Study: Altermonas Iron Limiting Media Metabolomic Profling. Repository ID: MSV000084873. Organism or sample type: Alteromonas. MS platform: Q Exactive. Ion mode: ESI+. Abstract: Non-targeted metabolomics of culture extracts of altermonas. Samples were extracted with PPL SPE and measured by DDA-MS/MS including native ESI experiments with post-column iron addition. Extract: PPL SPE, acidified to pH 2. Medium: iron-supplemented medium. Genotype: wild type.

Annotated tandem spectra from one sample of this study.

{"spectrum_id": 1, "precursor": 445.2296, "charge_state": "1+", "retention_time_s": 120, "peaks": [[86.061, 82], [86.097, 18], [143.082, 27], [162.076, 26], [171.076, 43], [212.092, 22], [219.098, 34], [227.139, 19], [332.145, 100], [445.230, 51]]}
C19H33N4O8+; most likely C19H32N4O8 as [M+H]+. No structure assigned. (p = 0.99).
Peak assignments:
86.061 C4H8NO+
86.097 C5H12N+
143.082 C6H11N2O2+
162.076 C6H12NO4+
171.076 C7H11N2O3+
212.092 C10H14NO4+
219.098 C8H15N2O5+
227.139 C11H19N2O3+
332.145 C13H22N3O7+ (C6H11NO lost)
445.230 C19H33N4O8+ (precursor)

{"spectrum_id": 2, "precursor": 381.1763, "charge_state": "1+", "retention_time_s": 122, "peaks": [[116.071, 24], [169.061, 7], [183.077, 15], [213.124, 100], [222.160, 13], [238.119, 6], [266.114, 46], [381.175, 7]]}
C17H25N4O6+; most likely C17H24N4O6 as [M+H]+. No structure assigned. (p = 0.98).
Peak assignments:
116.071 C5H10NO2+
169.061 C7H9N2O3+
183.077 C8H11N2O3+ (C9H14N2O3 lost)
213.124 C10H17N2O3+ (C7H8N2O3 lost)
222.160 C12H20N3O+ (C5H5NO5 lost)
238.119 C11H16N3O3+ (C6H9NO3 lost)
266.114 C12H16N3O4+ (C5H9NO2 lost)
381.175 C17H25N4O6+ (precursor)
Chance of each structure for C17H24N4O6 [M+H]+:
O=C1CCC(C(=O)NCC(=O)N2CCCC2C(=O)N2CCCC2C(=O)O)N1 (in silico): 0.19
not listed: 0.81

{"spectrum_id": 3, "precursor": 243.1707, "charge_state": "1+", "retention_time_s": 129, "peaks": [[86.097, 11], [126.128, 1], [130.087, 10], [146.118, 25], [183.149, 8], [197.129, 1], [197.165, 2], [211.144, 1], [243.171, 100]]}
C12H23N2O3+; most likely C12H22N2O3 as [M+H]+. No structure assigned. (p = 0.90).
Peak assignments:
86.097 C5H12N+ (C7H11NO3 lost)
126.128 C8H16N+ (C4H7NO3 lost)
130.087 C6H12NO2+ (C6H11NO lost)
146.118 C7H16NO2+ (C5H7NO lost)
183.149 C10H19N2O+ (C2H4O2 lost)
197.129 C10H17N2O2+ (C2H6O lost)
197.165 C11H21N2O+ (CH2O2 lost)
211.144 C11H19N2O2+ (CH4O lost)
243.171 C12H23N2O3+ (precursor)

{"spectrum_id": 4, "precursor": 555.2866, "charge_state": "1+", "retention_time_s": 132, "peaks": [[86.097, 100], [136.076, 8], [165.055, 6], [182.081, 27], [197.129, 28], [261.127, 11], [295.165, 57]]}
The ion is C26H43N4O7S+. Likely class: Polypeptides. (p = 0.95).
Peak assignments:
86.097 C5H12N+
136.076 C8H10NO+
165.055 C9H9O3+
182.081 C9H12NO3+
197.129 C10H17N2O2+
295.165 C15H23N2O4+

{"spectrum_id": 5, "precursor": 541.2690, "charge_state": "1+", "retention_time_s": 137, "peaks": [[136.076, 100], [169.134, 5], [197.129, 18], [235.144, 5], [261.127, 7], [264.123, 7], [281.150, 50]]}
The ion is C25H41N4O7S+. (p = 0.94).
Peak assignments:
136.076 C8H10NO+
169.134 C9H17N2O+
197.129 C10H17N2O2+
235.144 C13H19N2O2+
264.123 C14H18NO4+
281.150 C14H21N2O4+

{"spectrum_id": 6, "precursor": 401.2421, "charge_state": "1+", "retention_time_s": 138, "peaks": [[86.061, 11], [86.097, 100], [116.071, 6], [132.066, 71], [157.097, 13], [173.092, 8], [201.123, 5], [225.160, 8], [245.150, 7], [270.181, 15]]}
C18H33N4O6+; most likely C18H32N4O6 as [M+H]+. No structure assigned. (p = 0.97).
Peak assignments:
86.061 C4H8NO+
86.097 C5H12N+
116.071 C5H10NO2+
132.066 C5H10NO3+
157.097 C7H13N2O2+
173.092 C7H13N2O3+
201.123 C9H17N2O3+
225.160 C12H21N2O2+ (C6H12N2O4 lost)
245.150 C11H21N2O4+ (C7H12N2O2 lost)
270.181 C13H24N3O3+ (C5H9NO3 lost)

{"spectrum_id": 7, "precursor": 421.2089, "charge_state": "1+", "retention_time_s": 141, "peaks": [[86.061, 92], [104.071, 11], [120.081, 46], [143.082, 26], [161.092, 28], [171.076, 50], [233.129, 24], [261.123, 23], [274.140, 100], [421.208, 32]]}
C20H29N4O6+; most likely C20H28N4O6 as [M+H]+. No structure assigned. (p = 1.00).
Peak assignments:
86.061 C4H8NO+
104.071 C4H10NO2+
120.081 C8H10N+
143.082 C6H11N2O2+
161.092 C6H13N2O3+
171.076 C7H11N2O3+
233.129 C13H17N2O2+ (C7H12N2O4 lost)
261.123 C14H17N2O3+ (C6H12N2O3 lost)
274.140 C11H20N3O5+ (C9H9NO lost)
421.208 C20H29N4O6+ (precursor)

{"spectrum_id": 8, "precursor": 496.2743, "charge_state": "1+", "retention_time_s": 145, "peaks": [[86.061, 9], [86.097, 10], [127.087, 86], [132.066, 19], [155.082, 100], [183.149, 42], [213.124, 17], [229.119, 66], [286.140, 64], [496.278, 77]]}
C23H38N5O7+; most likely C23H37N5O7 as [M+H]+. No structure assigned. (p = 0.98).
Peak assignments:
86.061 C4H8NO+
86.097 C5H12N+
127.087 C6H11N2O+
132.066 C5H10NO3+
155.082 C7H11N2O2+
183.149 C10H19N2O+
213.124 C10H17N2O3+
229.119 C10H17N2O4+
286.140 C12H20N3O5+
496.278 C23H38N5O7+ (precursor)
Chance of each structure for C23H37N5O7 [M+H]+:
CC(C)CC(NC(=O)C1CCCN1)C(=O)NCC(=O)N1CCCC1C(=O)N1CC(O)CC1C(=O)O (in silico): 0.08
CCC(C)C(NC(=O)C1CCCN1)C(=O)NCC(=O)N1CCCC1C(=O)N1CC(O)CC1C(=O)O (in silico): 0.03
not listed: 0.89

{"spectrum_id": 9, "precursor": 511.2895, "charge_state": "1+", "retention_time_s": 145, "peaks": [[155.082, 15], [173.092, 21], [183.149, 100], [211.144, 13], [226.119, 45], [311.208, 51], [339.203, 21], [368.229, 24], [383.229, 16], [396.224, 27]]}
C23H39N6O7+; most likely C23H38N6O7 as [M+H]+. No structure assigned. Likely class: Polypeptides. (p = 0.93).
Peak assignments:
155.082 C7H11N2O2+
173.092 C7H13N2O3+
183.149 C10H19N2O+
211.144 C11H19N2O2+
226.119 C10H16N3O3+
339.203 C16H27N4O4+ (C7H12N2O3 lost)
368.229 C17H30N5O4+ (C6H9NO3 lost)
383.229 C18H31N4O5+ (C5H8N2O2 lost)
396.224 C18H30N5O5+ (C5H9NO2 lost)

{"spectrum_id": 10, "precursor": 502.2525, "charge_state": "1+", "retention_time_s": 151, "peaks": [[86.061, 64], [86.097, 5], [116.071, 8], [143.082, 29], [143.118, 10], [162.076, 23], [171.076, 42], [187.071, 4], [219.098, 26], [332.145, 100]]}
C21H36N5O9+; most likely C21H35N5O9 as [M+H]+. No structure assigned. (p = 0.99).
Peak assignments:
86.061 C4H8NO+
86.097 C5H12N+
116.071 C5H10NO2+
143.082 C6H11N2O2+
143.118 C7H15N2O+
162.076 C6H12NO4+
171.076 C7H11N2O3+
187.071 C7H11N2O4+
219.098 C8H15N2O5+
332.145 C13H22N3O7+ (C8H14N2O2 lost)

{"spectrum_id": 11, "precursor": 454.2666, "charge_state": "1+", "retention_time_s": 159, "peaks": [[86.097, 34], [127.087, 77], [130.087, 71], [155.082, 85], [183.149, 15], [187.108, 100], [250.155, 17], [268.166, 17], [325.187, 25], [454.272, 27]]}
C21H36N5O6+; most likely C21H35N5O6 as [M+H]+. No structure assigned. (p = 0.98).
Peak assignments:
86.097 C5H12N+
127.087 C6H11N2O+
130.087 C6H12NO2+
155.082 C7H11N2O2+
183.149 C10H19N2O+
187.108 C8H15N2O3+
250.155 C13H20N3O2+
268.166 C13H22N3O3+ (C8H14N2O3 lost)
325.187 C15H25N4O4+ (C6H11NO2 lost)
454.272 C21H36N5O6+ (precursor)

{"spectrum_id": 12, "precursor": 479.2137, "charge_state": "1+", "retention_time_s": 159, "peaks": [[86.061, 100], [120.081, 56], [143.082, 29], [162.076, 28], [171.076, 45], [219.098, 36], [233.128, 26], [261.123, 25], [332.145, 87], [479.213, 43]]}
C22H31N4O8+; most likely C22H30N4O8 as [M+H]+. No structure assigned. (p = 0.99).
Peak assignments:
86.061 C4H8NO+
120.081 C8H10N+
143.082 C6H11N2O2+
162.076 C6H12NO4+
171.076 C7H11N2O3+
219.098 C8H15N2O5+
233.128 C13H17N2O2+
261.123 C14H17N2O3+
332.145 C13H22N3O7+ (C9H9NO lost)
479.213 C22H31N4O8+ (precursor)

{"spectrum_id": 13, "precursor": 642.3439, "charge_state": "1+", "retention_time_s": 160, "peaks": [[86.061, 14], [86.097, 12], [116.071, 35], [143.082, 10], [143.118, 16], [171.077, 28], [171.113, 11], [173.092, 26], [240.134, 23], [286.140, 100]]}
The ion is C28H48N7O10+. Likely class: Carboxylic acids and derivatives. (p = 0.93).
Peak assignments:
86.061 C4H8NO+
86.097 C5H12N+
116.071 C5H10NO2+
143.082 C6H11N2O2+
143.118 C7H15N2O+
171.077 C7H11N2O3+
171.113 C8H15N2O2+
173.092 C7H13N2O3+
240.134 C11H18N3O3+
286.140 C12H20N3O5+

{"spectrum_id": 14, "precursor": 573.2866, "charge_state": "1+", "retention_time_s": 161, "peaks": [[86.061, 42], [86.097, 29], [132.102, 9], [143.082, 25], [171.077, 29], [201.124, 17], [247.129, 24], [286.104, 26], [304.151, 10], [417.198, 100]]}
C24H41N6O10+; most likely C24H40N6O10 as [M+H]+. No structure assigned. (p = 0.97).
Peak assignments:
86.061 C4H8NO+
86.097 C5H12N+
132.102 C6H14NO2+
143.082 C6H11N2O2+
171.077 C7H11N2O3+
201.124 C9H17N2O3+
247.129 C10H19N2O5+
286.104 C11H16N3O6+
304.151 C12H22N3O6+
417.198 C17H29N4O8+ (C7H12N2O2 lost)

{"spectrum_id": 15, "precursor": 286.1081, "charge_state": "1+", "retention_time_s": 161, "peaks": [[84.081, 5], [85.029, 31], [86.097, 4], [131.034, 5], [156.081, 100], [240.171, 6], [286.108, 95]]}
The ion is C16H16NO4+. (p = 0.93).
Peak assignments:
84.081 C5H10N+
85.029 C4H5O2+
131.034 C5H7O4+ (C11H9N lost)
156.081 C11H10N+ (C5H6O4 lost)
286.108 C16H16NO4+ (precursor)

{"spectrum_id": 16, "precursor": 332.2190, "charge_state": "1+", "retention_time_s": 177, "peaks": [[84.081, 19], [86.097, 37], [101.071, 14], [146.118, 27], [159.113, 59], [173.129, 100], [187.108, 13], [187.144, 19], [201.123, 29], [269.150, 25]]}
C15H30N3O5+; most likely C15H29N3O5 as [M+H]+. No structure assigned. (p = 0.92).
Peak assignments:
84.081 C5H10N+
86.097 C5H12N+
101.071 C4H9N2O+
146.118 C7H16NO2+ (C8H14N2O3 lost)
159.113 C7H15N2O2+ (C8H15NO3 lost)
173.129 C8H17N2O2+ (C7H13NO3 lost)
187.108 C8H15N2O3+ (C7H15NO2 lost)
187.144 C9H19N2O2+ (C6H11NO3 lost)
201.123 C9H17N2O3+ (C6H13NO2 lost)
269.150 C13H21N2O4+ (C2H9NO lost)
Chance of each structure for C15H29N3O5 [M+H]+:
Thr-Val-Ile, CCC(C)C(NC(=O)C(NC(=O)C(N)C(C)O)C(C)C)C(=O)O: 0.13
Thr-Val-Leu, CC(C)CC(NC(=O)C(NC(=O)C(N)C(C)O)C(C)C)C(=O)O: 0.11
not listed: 0.76

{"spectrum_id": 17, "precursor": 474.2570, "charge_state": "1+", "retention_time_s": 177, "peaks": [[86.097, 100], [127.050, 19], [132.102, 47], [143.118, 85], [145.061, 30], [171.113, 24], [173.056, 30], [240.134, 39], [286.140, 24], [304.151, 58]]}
C20H36N5O8+; most likely C20H35N5O8 as [M+H]+. No structure assigned. (p = 0.99).
Peak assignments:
86.097 C5H12N+
127.050 C5H7N2O2+
132.102 C6H14NO2+
143.118 C7H15N2O+
145.061 C5H9N2O3+
171.113 C8H15N2O2+
173.056 C6H9N2O4+
240.134 C11H18N3O3+
286.140 C12H20N3O5+ (C8H16N2O3 lost)
304.151 C12H22N3O6+ (C8H14N2O2 lost)

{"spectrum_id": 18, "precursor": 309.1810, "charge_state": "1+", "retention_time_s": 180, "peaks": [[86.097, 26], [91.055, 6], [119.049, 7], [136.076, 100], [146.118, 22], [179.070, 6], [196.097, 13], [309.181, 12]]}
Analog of H-Tyr-Leu-OH (CC(C)CC(NC(=O)C(N)Cc1ccc(O)cc1)C(=O)O); mass difference +14.0157, +CH2. 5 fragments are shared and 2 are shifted. That gives C16H24N2O4 ([M+H]+). Likely change: one more CH2 (methylated form or homolog). The scaffold is a hypothesis.
Peak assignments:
86.097 C5H12N+
91.055 C7H7+
119.049 C8H7O+ (C8H18N2O3 lost)
136.076 C8H10NO+ (C8H15NO3 lost)
146.118 C7H16NO2+ (C9H9NO2 lost)
309.181 C16H25N2O4+ (precursor)

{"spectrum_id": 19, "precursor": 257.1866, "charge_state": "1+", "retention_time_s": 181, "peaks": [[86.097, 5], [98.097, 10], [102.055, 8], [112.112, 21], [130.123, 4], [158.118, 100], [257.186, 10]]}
C13H25N2O3+; most likely C13H24N2O3 as [M+H]+. No structure assigned. (p = 0.97).
Peak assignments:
86.097 C5H12N+ (C8H13NO3 lost)
98.097 C6H12N+ (C7H13NO3 lost)
102.055 C4H8NO2+ (C9H17NO lost)
112.112 C7H14N+ (C6H11NO3 lost)
130.123 C7H16NO+ (C6H9NO2 lost)
158.118 C8H16NO2+ (C5H9NO lost)
257.186 C13H25N2O3+ (precursor)
Chance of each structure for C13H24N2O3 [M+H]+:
CC(C)CC(NC(C)C(=O)N1CCCC1)C(=O)O: 0.45
not listed: 0.55

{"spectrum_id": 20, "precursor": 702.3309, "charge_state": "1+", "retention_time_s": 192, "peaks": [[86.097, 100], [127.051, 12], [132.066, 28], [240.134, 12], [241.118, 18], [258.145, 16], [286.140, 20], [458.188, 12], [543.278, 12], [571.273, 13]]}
C29H48N7O13+; most likely C29H47N7O13 as [M+H]+. No structure assigned. (p = 0.97).
Peak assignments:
86.097 C5H12N+
127.051 C5H7N2O2+
132.066 C5H10NO3+
240.134 C11H18N3O3+
241.118 C11H17N2O4+
258.145 C11H20N3O4+
286.140 C12H20N3O5+
571.273 C24H39N6O10+ (C5H9NO3 lost)

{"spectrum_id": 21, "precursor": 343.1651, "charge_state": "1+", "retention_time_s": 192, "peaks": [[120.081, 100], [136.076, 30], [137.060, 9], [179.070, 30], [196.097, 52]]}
C19H23N2O4+; most likely C19H22N2O4 as [M+H]+. No structure assigned. (p = 0.98).
Peak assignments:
120.081 C8H10N+
136.076 C8H10NO+
137.060 C8H9O2+
179.070 C10H11O3+ (C9H12N2O lost)
196.097 C10H14NO3+ (C9H9NO lost)
Chance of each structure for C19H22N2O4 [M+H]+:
COC(=O)C(Cc1ccc(O)cc1)NC(=O)C(N)Cc1ccccc1 (in silico): 0.19
not listed: 0.81

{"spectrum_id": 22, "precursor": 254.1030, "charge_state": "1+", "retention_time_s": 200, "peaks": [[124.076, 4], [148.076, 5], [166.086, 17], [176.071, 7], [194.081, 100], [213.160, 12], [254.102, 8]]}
Tentative composition C12H16NO5+. (p = 0.81).
Peak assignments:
124.076 C7H10NO+ (C5H6O4 lost)
148.076 C9H10NO+ (C3H6O4 lost)
166.086 C9H12NO2+ (C3H4O3 lost)
176.071 C10H10NO2+ (C2H6O3 lost)
194.081 C10H12NO3+ (C2H4O2 lost)
254.102 C12H16NO5+ (precursor)

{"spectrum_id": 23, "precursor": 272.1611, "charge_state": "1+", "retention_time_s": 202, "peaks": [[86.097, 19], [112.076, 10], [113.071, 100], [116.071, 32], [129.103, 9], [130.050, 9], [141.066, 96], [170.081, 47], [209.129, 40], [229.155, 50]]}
C12H22N3O4+; most likely C12H21N3O4 as [M+H]+. No structure assigned. Likely class: Carboxylic acids and derivatives. (p = 1.00).
Peak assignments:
86.097 C5H12N+ (C7H10N2O4 lost)
112.076 C6H10NO+ (C6H12N2O3 lost)
113.071 C5H9N2O+ (C7H13NO3 lost)
116.071 C5H10NO2+ (C7H12N2O2 lost)
129.103 C6H13N2O+ (C6H9NO3 lost)
130.050 C5H8NO3+ (C7H14N2O lost)
141.066 C6H9N2O2+ (C6H13NO2 lost)
170.081 C8H12NO3+ (C4H10N2O lost)
209.129 C11H17N2O2+ (CH5NO2 lost)
229.155 C11H21N2O3+ (HNCO lost)

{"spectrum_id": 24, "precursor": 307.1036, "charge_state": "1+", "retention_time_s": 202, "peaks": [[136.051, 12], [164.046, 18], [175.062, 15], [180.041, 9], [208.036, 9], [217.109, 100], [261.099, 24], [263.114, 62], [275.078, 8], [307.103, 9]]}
C13H15N4O5+; most likely C13H14N4O5 as [M+H]+. No structure assigned. (p = 0.95).
Peak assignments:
136.051 C6H6N3O+ (C7H9NO4 lost)
164.046 C7H6N3O2+ (C6H9NO3 lost)
175.062 C8H7N4O+ (C5H8O4 lost)
180.041 C7H6N3O3+ (C6H9NO2 lost)
208.036 C8H6N3O4+ (C5H9NO lost)
217.109 C11H13N4O+ (C2H2O4 lost)
261.099 C12H13N4O3+ (CH2O2 lost)
263.114 C12H15N4O3+ (CO2 lost)
275.078 C12H11N4O4+ (CH4O lost)
307.103 C13H15N4O5+ (precursor)

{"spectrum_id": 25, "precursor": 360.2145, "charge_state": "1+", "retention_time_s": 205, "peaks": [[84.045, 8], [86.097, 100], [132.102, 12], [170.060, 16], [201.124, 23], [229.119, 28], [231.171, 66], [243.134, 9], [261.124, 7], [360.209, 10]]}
Ion C16H30N3O6+; neutral C16H29N3O6, RDBE 4; structure open.
Peak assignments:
84.045 C4H6NO+
86.097 C5H12N+
132.102 C6H14NO2+
170.060 C11H8NO+ (C5H22N2O5 lost)
201.124 C9H17N2O3+ (C7H13NO3 lost)
229.119 C10H17N2O4+ (C6H13NO2 lost)
231.171 C11H23N2O3+ (C5H7NO3 lost)
243.134 C11H19N2O4+ (C5H11NO2 lost)
261.124 C14H17N2O3+ (C2H13NO3 lost)
360.209 C16H30N3O6+ (precursor)

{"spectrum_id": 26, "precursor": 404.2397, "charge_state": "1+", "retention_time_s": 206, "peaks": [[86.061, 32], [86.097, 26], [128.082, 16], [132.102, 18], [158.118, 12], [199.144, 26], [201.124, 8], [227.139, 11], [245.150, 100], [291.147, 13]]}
C18H34N3O7+; most likely C18H33N3O7 as [M+H]+. No structure assigned. (p = 0.94).
Peak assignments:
86.061 C4H8NO+
86.097 C5H12N+
128.082 C5H10N3O+
132.102 C6H14NO2+
158.118 C8H16NO2+
199.144 C10H19N2O2+
201.124 C9H17N2O3+
227.139 C11H19N2O3+ (C7H15NO4 lost)
245.150 C11H21N2O4+ (C7H13NO3 lost)
291.147 C16H21NO4+•

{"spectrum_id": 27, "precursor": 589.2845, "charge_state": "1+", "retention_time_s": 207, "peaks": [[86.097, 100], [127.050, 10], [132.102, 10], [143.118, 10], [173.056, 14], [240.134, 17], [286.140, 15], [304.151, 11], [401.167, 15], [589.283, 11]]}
C24H41N6O11+; most likely C24H40N6O11 as [M+H]+. No structure assigned. (p = 0.95).
Peak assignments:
86.097 C5H12N+
127.050 C5H7N2O2+
132.102 C6H14NO2+
143.118 C7H15N2O+
173.056 C6H9N2O4+
240.134 C11H18N3O3+
286.140 C12H20N3O5+
304.151 C12H22N3O6+
401.167 C16H25N4O8+ (C8H16N2O3 lost)
589.283 C24H41N6O11+ (precursor)

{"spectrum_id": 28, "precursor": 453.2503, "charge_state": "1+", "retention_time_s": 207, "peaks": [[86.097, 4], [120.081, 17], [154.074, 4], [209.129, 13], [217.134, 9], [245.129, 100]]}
The ion is C25H33N4O4+. Likely class: Carboxylic acids and derivatives. (p = 0.97).
Peak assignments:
86.097 C5H12N+
120.081 C8H10N+
209.129 C11H17N2O2+
217.134 C13H17N2O+
245.129 C14H17N2O2+

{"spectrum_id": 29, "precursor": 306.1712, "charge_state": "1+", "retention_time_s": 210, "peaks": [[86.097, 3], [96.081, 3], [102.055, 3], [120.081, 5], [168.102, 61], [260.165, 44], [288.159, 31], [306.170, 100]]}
C17H24NO4+; most likely C17H23NO4 as [M+H]+. No structure assigned. (p = 0.91).
Peak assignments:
86.097 C5H12N+
96.081 C6H10N+
102.055 C4H8NO2+
120.081 C8H10N+ (C9H14O4 lost)
168.102 C9H14NO2+ (C8H10O2 lost)
260.165 C16H22NO2+ (CH2O2 lost)
288.159 C17H22NO3+ (H2O lost)
306.170 C17H24NO4+ (precursor)

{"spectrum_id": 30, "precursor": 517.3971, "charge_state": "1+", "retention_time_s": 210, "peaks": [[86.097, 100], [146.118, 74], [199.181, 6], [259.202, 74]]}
The ion is C26H53N4O6+. Likely class: Carboxylic acids and derivatives. (p = 0.98).
Peak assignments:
86.097 C5H12N+
146.118 C7H16NO2+
199.181 C11H23N2O+
259.202 C13H27N2O3+

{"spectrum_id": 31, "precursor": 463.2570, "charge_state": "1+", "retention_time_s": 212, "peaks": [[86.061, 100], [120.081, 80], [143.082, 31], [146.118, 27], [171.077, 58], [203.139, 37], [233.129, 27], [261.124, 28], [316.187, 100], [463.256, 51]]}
C23H35N4O6+; most likely C23H34N4O6 as [M+H]+. No structure assigned. Likely class: Carboxylic acids and derivatives. (p = 0.97).
Peak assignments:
86.061 C4H8NO+
120.081 C8H10N+
143.082 C6H11N2O2+
146.118 C7H16NO2+
171.077 C7H11N2O3+
203.139 C9H19N2O3+
233.129 C13H17N2O2+
261.124 C14H17N2O3+
316.187 C14H26N3O5+ (C9H9NO lost)
463.256 C23H35N4O6+ (precursor)

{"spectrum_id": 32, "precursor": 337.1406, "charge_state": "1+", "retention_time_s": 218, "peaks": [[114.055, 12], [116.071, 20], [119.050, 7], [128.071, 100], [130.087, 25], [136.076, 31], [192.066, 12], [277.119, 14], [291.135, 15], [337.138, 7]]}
C16H21N2O6+; most likely C16H20N2O6 as [M+H]+. No structure assigned. (p = 0.96).
Peak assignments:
114.055 C5H8NO2+
116.071 C5H10NO2+
119.050 C8H7O+
128.071 C6H10NO2+
130.087 C6H12NO2+
136.076 C8H10NO+
192.066 C10H10NO3+ (C6H11NO3 lost)
277.119 C14H17N2O4+ (C2H4O2 lost)
291.135 C15H19N2O4+ (CH2O2 lost)
337.138 C16H21N2O6+ (precursor)

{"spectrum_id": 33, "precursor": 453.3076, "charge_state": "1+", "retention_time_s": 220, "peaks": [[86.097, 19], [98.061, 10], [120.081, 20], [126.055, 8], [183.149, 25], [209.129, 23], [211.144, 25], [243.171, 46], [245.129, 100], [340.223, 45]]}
C23H41N4O5+; most likely C23H40N4O5 as [M+H]+. No structure assigned. (p = 0.94).
Peak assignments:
86.097 C5H12N+
98.061 C5H8NO+
120.081 C8H10N+
126.055 C6H8NO2+
183.149 C10H19N2O+
209.129 C11H17N2O2+
211.144 C11H19N2O2+
243.171 C12H23N2O3+
245.129 C14H17N2O2+
340.223 C17H30N3O4+ (C6H11NO lost)
Chance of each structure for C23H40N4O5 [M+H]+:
CCC(C)C(N)C(=O)N1CCCC1C(=O)N1CCCC1C(=O)NC(CC(C)C)C(=O)OC (in silico): 0.06
COC(=O)C(CC(C)C)NC(=O)C1CCCN1C(=O)C1CCCN1C(=O)C(N)CC(C)C (in silico): 0.04
not listed: 0.90

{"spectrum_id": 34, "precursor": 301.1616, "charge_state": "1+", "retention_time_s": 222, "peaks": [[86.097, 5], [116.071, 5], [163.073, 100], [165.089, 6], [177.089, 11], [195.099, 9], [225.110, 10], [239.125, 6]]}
C11H21N6O4+; most likely C11H20N6O4 as [M+H]+. No structure assigned. (p = 0.93).
Peak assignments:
86.097 C5H12N+
116.071 C5H10NO2+ (C6H11N5O2 lost)
163.073 C6H7N6+ (C5H14O4 lost)
165.089 C6H9N6+ (C5H12O4 lost)
195.099 C7H11N6O+ (C4H10O3 lost)
225.110 C8H13N6O2+ (C3H8O2 lost)
239.125 C9H15N6O2+ (C2H6O2 lost)
Chance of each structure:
COCNc1nc(N(CO)COC)nc(N(CO)COC)n1 as [M+H-H2O]+: 0.18
COCNc1nc(NC(C)=O)nc(N(COC)COC)n1 as [M+H]+: 0.07
COCN(CO)c1nc(NCO)nc(N(COC)COC)n1 as [M+H-H2O]+: 0.06
COCNc1nc(N(C)COC)nc(N(C=O)COC)n1 as [M+H]+: 0.04
not listed: 0.65

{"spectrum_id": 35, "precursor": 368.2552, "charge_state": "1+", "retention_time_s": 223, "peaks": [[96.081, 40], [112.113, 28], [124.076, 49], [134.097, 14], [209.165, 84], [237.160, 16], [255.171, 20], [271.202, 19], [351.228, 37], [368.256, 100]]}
Tentative composition C19H34N3O4+. (p = 0.80).
Peak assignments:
96.081 C6H10N+
112.113 C7H14N+
124.076 C7H10NO+
134.097 C9H12N+
209.165 C12H21N2O+ (C7H13NO3 lost)
237.160 C13H21N2O2+ (C6H13NO2 lost)
255.171 C13H23N2O3+ (C6H11NO lost)
271.202 C14H27N2O3+ (C5H7NO lost)
351.228 C19H31N2O4+ (NH3 lost)
368.256 C19H34N3O4+ (precursor)

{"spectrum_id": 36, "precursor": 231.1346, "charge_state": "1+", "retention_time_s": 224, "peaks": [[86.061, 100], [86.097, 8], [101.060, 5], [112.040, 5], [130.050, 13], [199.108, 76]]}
C10H19N2O4+; most likely C10H18N2O4 as [M+H]+. No structure assigned. (p = 0.91).
Peak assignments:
86.061 C4H8NO+ (C6H11NO3 lost)
86.097 C5H12N+ (C5H7NO4 lost)
101.060 C5H9O2+ (C5H10N2O2 lost)
112.040 C5H6NO2+ (C5H13NO2 lost)
130.050 C5H8NO3+ (C5H11NO lost)
199.108 C9H15N2O3+ (CH4O lost)

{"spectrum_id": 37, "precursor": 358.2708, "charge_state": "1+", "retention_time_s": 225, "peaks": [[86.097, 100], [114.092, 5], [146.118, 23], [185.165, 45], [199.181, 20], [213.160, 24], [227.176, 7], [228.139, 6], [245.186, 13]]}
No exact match. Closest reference: H-Leu-Ile-OH, CCC(C)C(NC(=O)C(N)CC(C)C)C(=O)O ([M+H]+ 245.1860), shifted by +113.0841 (+C6H11NO). 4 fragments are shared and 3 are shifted. Likely C18H35N3O4, observed as [M+H]+. Treat the relationship as a lead only.
Peak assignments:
86.097 C5H12N+
146.118 C7H16NO2+
185.165 C10H21N2O+ (C8H15NO3 lost)
199.181 C11H23N2O+ (C7H13NO3 lost)
245.186 C12H25N2O3+ (C6H11NO lost)

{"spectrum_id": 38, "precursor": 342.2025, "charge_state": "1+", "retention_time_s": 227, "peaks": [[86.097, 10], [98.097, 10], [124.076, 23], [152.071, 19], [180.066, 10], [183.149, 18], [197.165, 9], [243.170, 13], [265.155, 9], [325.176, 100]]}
The ion is C16H28N3O5+. (p = 0.96).
Peak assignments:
86.097 C5H12N+
98.097 C6H12N+
124.076 C7H10NO+
152.071 C8H10NO2+ (C8H18N2O3 lost)
180.066 C9H10NO3+ (C7H18N2O2 lost)
183.149 C10H19N2O+ (C6H9NO4 lost)
197.165 C11H21N2O+ (C5H7NO4 lost)
243.170 C12H23N2O3+ (C4H5NO2 lost)
265.155 C14H21N2O3+ (C2H7NO2 lost)
325.176 C16H25N2O5+ (NH3 lost)
